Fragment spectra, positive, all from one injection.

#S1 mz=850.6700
{"m_z": [184.0734, 850.6722], "rel": [999, 310], "label": ["C5H15NO4P+", "C50H93NO7P+ precursor"]}
Assignment: Level 3: PC O-42:5 | C50H92NO7P | [M+H]+. Only the total of carbons and double bonds is known.

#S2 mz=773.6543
{"m_z": [184.0734, 632.5693, 185.0769], "rel": [999, 122, 49], "label": ["C5H15NO4P+", "", ""]}
Assignment: SM 39:1;O2, C44H89N2O6P, [M+H]+; sphingomyelin by its class-specific fragments.

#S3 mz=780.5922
{"m_z": [389.3049, 392.2941, 121.1014, 81.0699, 118.1228, 95.0855, 93.0697, 534.3705, 480.1502, 745.3542], "rel": [999, 309, 61, 50, 43, 41, 39, 36, 34, 33], "label": ["C25H41O3+", "", "C9H13+", "C6H9+", "C6H16NO+", "C7H11+", "", "", "", ""]}
Assignment: Ion formula C45H83NO7P+; adduct and structure open. Likely class: Glycerophospholipids. Estimated probability 1.00.

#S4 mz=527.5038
{"m_z": [285.2427, 71.0856, 85.1011, 57.0702, 509.4911, 426.7425, 56.9179, 50.9699, 53.9356], "rel": [999, 301, 283, 98, 95, 71, 58, 51, 45], "label": ["C17H33O3+", "C5H11+", "C6H13+", "C4H9+", "C33H65O3+", "", "", "", ""]}
Assignment: Ion formula C33H67O4+; adduct and structure open. Likely class: Glycerolipids. Estimated probability 1.00.

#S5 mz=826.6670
{"m_z": [184.0733, 264.2683, 628.6003, 396.1732, 490.2867], "rel": [999, 57, 38, 33, 32], "label": ["C5H15NO4P+", "C18H34N+", "", "", ""]}
Assignment: Lipid: PC O-40:3 (C48H92NO7P, [M+H]+). Sum composition; the individual chains are not resolved.

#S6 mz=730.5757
{"m_z": [339.2893, 392.2923, 294.3155, 307.2994, 311.2581, 95.0856, 83.0855, 135.1168, 121.1011, 97.1012], "rel": [999, 241, 45, 43, 40, 39, 35, 34, 31, 30], "label": ["C21H39O3+", "C20H43NO4P+", "C20H40N+", "C21H39O+", "C19H35O3+", "", "", "", "", ""]}
Assignment: Ion formula C41H81NO7P+; adduct and structure open. Likely class: Glycerophospholipids. Estimated probability 1.00.

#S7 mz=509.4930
{"m_z": [57.0703, 71.0858, 85.1012, 509.4948, 57.0339, 99.1171, 211.2061, 191.8896, 50.0236, 70.9892], "rel": [999, 955, 898, 540, 413, 76, 72, 72, 58, 54], "label": ["C4H9+", "C5H11+", "C6H13+", "C33H65O3+ precursor", "C3H5O+", "C7H15+", "C14H27O+", "", "", ""]}
Assignment: Tentative composition C33H65O3+. Estimated probability 0.80.

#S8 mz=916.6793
{"m_z": [184.0735, 648.6259, 88.1125, 682.7017, 250.0090], "rel": [999, 119, 48, 33, 30], "label": ["C5H15NO4P+", "", "C5H14N+", "", ""]}
Assignment: Fragments are those of a phosphatidylcholine. Mass fits PC 46:7, C54H94NO8P, as [M+H]+. Only the total of carbons and double bonds is known.

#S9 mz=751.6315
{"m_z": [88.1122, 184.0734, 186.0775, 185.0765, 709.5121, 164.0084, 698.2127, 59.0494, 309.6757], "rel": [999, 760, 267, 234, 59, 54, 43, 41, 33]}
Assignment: No annotation.

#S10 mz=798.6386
{"m_z": [184.0734, 657.5812], "rel": [999, 60], "label": ["C5H15NO4P+", "C43H77O4+"]}
Assignment: Ion C46H89NO7P+, likely [M+H]+ of C46H88NO7P; structure open. Likely class: Glycerophospholipids. Estimated probability 0.99.

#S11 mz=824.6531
{"m_z": [184.0734], "rel": [999], "label": ["C5H15NO4P+"]}
Assignment: Ion C48H91NO7P+, likely [M+H]+ of C48H90NO7P; structure open. Likely class: Glycerophospholipids. Estimated probability 0.91.

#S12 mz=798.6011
{"m_z": [184.0733, 657.5829], "rel": [999, 143], "label": ["C5H15NO4P+", "C43H77O4+"]}
Assignment: Ion formula C45H85NO8P+; adduct and structure open. Likely class: Glycerophospholipids. Estimated probability 1.00.

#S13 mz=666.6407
{"m_z": [648.6277, 282.2804, 60.0447, 311.2949, 300.2896, 264.2694, 630.6163, 318.3011, 666.6337, 467.4449, 316.8412, 616.5008, 263.1622, 53.0189], "rel": [999, 467, 338, 279, 265, 158, 149, 148, 137, 86, 83, 71, 69, 62], "label": ["C42H82NO3+", "C18H36NO+", "C2H6NO+", "C20H39O2+", "C18H38NO2+", "C18H34N+", "C42H80NO2+", "C18H40NO3+", "C42H84NO4+ precursor", "C30H59O3+", "", "", "", ""]}
Assignment: Ion formula C42H84NO4+; adduct and structure open. Likely class: Sphingolipids. Estimated probability 1.00.

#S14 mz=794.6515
{"m_z": [164.0082, 653.5466, 264.2687, 250.2526, 120.9661, 614.5884, 132.1384, 631.5658, 309.1095, 560.3354, 91.9734], "rel": [999, 778, 494, 464, 447, 409, 197, 168, 117, 115, 111], "label": ["", "", "C18H34N+", "C17H32N+", "", "C41H76NO2+", "C7H18NO+", "C41H75O4+", "", "", ""]}
Assignment: [M+H]+ of HexCer 41:3;O2, C47H87NO8 (rule-based lipid annotation).

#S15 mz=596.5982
{"m_z": [596.5970, 312.3253, 311.2952, 283.2642, 169.1765, 270.1872], "rel": [999, 166, 127, 42, 32, 32], "label": ["C38H78NO3+ precursor", "C20H42NO+", "C20H39O2+", "C18H35O2+", "", ""]}
Assignment: Ion formula C38H78NO3+; adduct and structure open. Estimated probability 0.98.

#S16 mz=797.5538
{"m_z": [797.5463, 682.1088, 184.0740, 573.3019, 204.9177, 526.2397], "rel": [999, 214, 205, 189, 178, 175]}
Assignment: Unknown.

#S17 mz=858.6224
{"m_z": [673.6143, 184.0736, 430.8481, 726.5177, 400.4221, 672.9568, 141.0788, 455.8438, 382.8682, 425.2857], "rel": [999, 189, 121, 95, 92, 90, 88, 86, 85, 78], "label": ["C44H81O4+", "", "", "", "", "", "", "", "", "C31H37O+"]}
Assignment: PS 41:2, C47H88NO10P, [M+H]+; phosphatidylserine by its class-specific fragments.

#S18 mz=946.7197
{"m_z": [264.2685, 604.6035, 586.5906, 184.0729, 941.9373, 917.1539, 928.6994, 833.2780, 741.0518, 119.9884], "rel": [999, 542, 91, 82, 78, 77, 75, 72, 69, 58], "label": ["C18H34N+", "C40H78NO2+", "C40H76NO+", "", "", "", "", "", "", ""]}
Assignment: Ion C52H100NO13+, likely [M+H]+ of C52H99NO13; structure open. Likely class: Sphingolipids. Estimated probability 0.96.

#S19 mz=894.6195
{"m_z": [207.9981, 774.5393, 687.6304, 120.9661, 184.0742, 894.6187, 709.6086], "rel": [999, 392, 170, 95, 85, 54, 39], "label": ["C3H8NNaO6P+", "C43H78NNaO7P+", "C45H83O4+", "", "", "C48H90NNaO10P+ precursor", ""]}
Assignment: Ion C48H90NNaO10P+, likely [M+Na]+ of C48H90NO10P; structure open. Likely class: Glycerophospholipids. Estimated probability 0.97.

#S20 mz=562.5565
{"m_z": [264.2686, 278.2845, 250.2529, 562.5551, 282.2787, 544.5423, 542.6548, 159.9548, 301.2096, 408.3990, 121.8687, 298.3093, 172.8126, 285.3258], "rel": [999, 719, 581, 98, 89, 75, 61, 59, 59, 58, 56, 54, 52, 51], "label": ["C18H34N+", "C19H36N+", "C17H32N+", "C37H72NO2+ precursor", "C18H36NO+", "", "", "", "", "", "", "C19H40NO+", "", ""]}
Assignment: [M+H-H2O]+ of Cer 37:1;O2, C37H73NO3 (rule-based lipid annotation). Only the total of carbons and double bonds is known.

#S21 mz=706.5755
{"m_z": [565.5554, 71.0857, 85.1013, 57.0703, 57.0339, 184.0736, 99.1170, 113.1329, 282.2800], "rel": [999, 444, 305, 299, 194, 140, 114, 36, 35], "label": ["C37H73O3+", "C5H11+", "C6H13+", "C4H9+", "C3H5O+", "C5H15NO4P+", "C7H15+", "", ""]}
Assignment: Ion formula C39H81NO7P+; adduct and structure open. Likely class: Glycerophospholipids. Estimated probability 0.97.

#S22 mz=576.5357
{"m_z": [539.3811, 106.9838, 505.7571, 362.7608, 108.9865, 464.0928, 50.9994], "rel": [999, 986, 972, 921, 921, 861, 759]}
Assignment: No confident match or formula.

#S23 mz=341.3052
{"m_z": [341.3047, 57.0702, 85.1013, 71.0858, 97.1013, 95.0853, 81.0699, 109.1006, 57.0338, 285.2774, 83.0859, 318.2155, 123.1174, 185.1644], "rel": [999, 137, 134, 108, 89, 74, 42, 34, 33, 31, 30, 25, 25, 23], "label": ["C21H41O3+ precursor", "C4H9+", "C6H13+", "C5H11+", "C7H13+", "C7H11+", "C6H9+", "C8H13+", "C3H5O+", "", "C6H11+", "", "C9H15+", ""]}
Assignment: Ion formula C21H41O3+; adduct and structure open. Likely class: Glycerolipids. Estimated probability 1.00.

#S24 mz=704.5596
{"m_z": [313.2737, 392.2923, 307.2983], "rel": [999, 246, 43], "label": ["C19H37O3+", "C20H43NO4P+", ""]}
Assignment: PE O-34:1, C39H78NO7P, [M+H]+ (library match). Compound class: ether phosphatidylethanolamine.

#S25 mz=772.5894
{"m_z": [184.0734, 631.5664], "rel": [999, 90], "label": ["C5H15NO4P+", "C41H75O4+"]}
Assignment: Ion formula C43H83NO8P+; adduct and structure open. Likely class: Glycerophospholipids. Estimated probability 1.00.

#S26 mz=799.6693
{"m_z": [184.0735, 658.5869, 185.0773], "rel": [999, 63, 40], "label": ["C5H15NO4P+", "", ""]}
Assignment: Lipid SM 41:2;O2 (C46H91N2O6P, [M+H]+); chains and positions are not fixed. Estimated probability 0.99.

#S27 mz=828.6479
{"m_z": [184.0734], "rel": [999], "label": ["C5H15NO4P+"]}
Assignment: Tentative composition C47H91NO8P+.

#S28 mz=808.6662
{"m_z": [262.2533, 264.2683, 628.6016, 610.5829, 790.6580, 280.2635, 250.2536, 506.9480, 147.0181, 247.9635, 88.1112], "rel": [999, 681, 293, 106, 96, 77, 68, 53, 51, 51, 42], "label": ["C18H32N+", "C18H34N+", "C42H78NO2+", "", "C48H88NO7+", "C18H34NO+", "C17H32N+", "", "", "", "C5H14N+"]}
Assignment: Fragments are those of a hexosylceramide. Mass fits HexCer 42:3;O2, C48H89NO8, as [M+H]+. Sum composition; the individual chains are not resolved.

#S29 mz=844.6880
{"m_z": [664.6243, 282.2800, 646.6131, 659.5958, 506.2359, 214.8034, 69.0705], "rel": [999, 358, 163, 134, 80, 75, 71], "label": ["C42H82NO4+", "C18H36NO+", "C42H80NO3+", "", "", "", "C5H9+"]}
Assignment: Lipid HexCer 42:1;O4 (C48H93NO10, [M+H]+); chains and positions are not fixed. Estimated probability 0.97.

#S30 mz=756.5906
{"m_z": [339.2895, 367.3206, 393.3368, 418.3064, 311.2563, 81.0700, 390.2806, 749.9620, 59.0607, 121.1005, 64.9485], "rel": [999, 679, 402, 334, 119, 103, 82, 67, 57, 53, 47], "label": ["C21H39O3+", "C23H43O3+", "C25H45O3+", "C22H45NO4P+", "", "C6H9+", "C27H36NO+", "", "", "C9H13+", ""]}
Assignment: Ion formula C43H83NO7P+; adduct and structure open. Likely class: Glycerophospholipids. Estimated probability 0.99.

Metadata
Organism or sample type: Homo sapiens
Instrument: Thermo Q Exactive Orbitrap
This injection: genotype: THEM6 knockout 1 (CRISPR); strain: 22Rv1; extract: butanol-methanol 1:1; material: prostate cancer cells; chromatography: Reversed phase; Acquity CSH C18 (100 x 2.1mm, 1.7um); condition: 22rv1_T6_KO1
Dataset: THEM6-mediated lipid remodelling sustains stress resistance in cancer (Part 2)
